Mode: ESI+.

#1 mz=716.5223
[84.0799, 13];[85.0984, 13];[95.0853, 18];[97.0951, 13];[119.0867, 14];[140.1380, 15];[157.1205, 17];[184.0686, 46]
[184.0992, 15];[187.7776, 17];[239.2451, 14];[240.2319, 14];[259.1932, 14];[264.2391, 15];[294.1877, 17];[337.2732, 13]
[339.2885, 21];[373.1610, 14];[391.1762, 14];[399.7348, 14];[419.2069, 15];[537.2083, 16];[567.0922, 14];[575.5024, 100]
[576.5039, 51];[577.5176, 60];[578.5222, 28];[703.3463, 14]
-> Ion formula C39H75NO8P+; adduct and structure open. Class: Glycerophospholipids. Eluted at 7.3 min.
Peaks:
84.0799 C5H10N+
95.0853 C7H11+
157.1205 C9H17O2+
240.2319 C15H30NO+
337.2732 C21H37O3+
339.2885 C21H39O3+
575.5024 C37H67O4+
577.5176 C37H69O4+

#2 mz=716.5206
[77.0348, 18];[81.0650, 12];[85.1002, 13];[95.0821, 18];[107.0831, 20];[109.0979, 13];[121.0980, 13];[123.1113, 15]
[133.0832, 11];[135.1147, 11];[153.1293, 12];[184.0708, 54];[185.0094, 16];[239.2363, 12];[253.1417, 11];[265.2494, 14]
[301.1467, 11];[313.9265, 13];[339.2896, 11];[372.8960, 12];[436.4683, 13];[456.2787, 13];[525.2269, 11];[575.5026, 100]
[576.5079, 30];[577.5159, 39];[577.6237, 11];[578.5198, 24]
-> Ion formula C39H75NO8P+; adduct and structure open. Eluted at 7.3 min.
Peaks:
85.1002 C6H13+
239.2363 C16H31O+
253.1417 C14H21O4+
265.2494 C18H33O+
339.2896 C21H39O3+
575.5026 C37H67O4+
577.5159 C37H69O4+

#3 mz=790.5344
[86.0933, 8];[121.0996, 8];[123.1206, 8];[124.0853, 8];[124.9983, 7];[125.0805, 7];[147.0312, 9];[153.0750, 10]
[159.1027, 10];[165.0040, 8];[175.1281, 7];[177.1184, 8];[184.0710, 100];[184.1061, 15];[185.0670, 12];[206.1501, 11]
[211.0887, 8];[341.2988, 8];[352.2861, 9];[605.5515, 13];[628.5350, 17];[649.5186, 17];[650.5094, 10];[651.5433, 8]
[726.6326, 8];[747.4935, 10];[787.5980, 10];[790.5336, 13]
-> Tentative composition C45H77NO8P+. Eluted at 11.8 min.
Peaks:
121.0996 C9H13+
124.9983 C2H6O4P+
153.0750 C5H13O5+
352.2861 C21H38NO3+
605.5515 C39H73O4+
649.5186 C43H69O4+
747.4935 C43H72O8P+ (loss of C2H5N)
790.5336 C45H77NO8P+ (precursor)

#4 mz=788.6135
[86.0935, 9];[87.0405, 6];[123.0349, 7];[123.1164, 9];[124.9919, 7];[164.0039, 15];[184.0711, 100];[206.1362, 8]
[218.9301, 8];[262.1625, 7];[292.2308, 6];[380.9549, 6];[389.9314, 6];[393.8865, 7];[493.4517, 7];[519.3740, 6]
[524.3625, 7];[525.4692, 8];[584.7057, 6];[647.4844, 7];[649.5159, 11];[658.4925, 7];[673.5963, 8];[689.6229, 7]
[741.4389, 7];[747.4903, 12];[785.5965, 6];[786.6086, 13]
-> Fragments are those of a phosphatidylcholine. Mass fits PC 36:1, C44H86NO8P, as [M+H]+. Eluted at 12.0 min.
Peaks:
123.1164 C9H15+
206.1362 C9H20NO4+
262.1625 C12H24NO5+
649.5159 C36H74O7P+

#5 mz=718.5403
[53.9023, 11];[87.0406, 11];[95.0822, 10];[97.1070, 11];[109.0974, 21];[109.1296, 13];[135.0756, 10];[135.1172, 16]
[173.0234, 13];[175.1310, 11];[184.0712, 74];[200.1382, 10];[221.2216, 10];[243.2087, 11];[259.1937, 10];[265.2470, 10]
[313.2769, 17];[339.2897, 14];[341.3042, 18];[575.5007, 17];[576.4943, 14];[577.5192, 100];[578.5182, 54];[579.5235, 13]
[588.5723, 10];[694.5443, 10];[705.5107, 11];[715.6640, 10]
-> Ion formula C39H77NO8P+; adduct and structure open. Class: Glycerophospholipids. Eluted at 10.5 min.
Peaks:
135.1172 C10H15+
175.1310 C9H19O3+
243.2087 C18H27+
339.2897 C21H39O3+
341.3042 C21H41O3+
575.5007 C37H67O4+
576.4943 C36H66NO4+
577.5192 C37H69O4+

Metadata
Study organism: Homo sapiens
Acquired on: maXis
Preparation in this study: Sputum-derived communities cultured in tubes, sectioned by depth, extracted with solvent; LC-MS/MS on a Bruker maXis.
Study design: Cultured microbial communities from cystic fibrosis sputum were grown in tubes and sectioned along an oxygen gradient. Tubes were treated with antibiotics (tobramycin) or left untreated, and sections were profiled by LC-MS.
Material: sputum culture section
Project: 3D WinCF Tubes
Tags: cystic fibrosis
Accession: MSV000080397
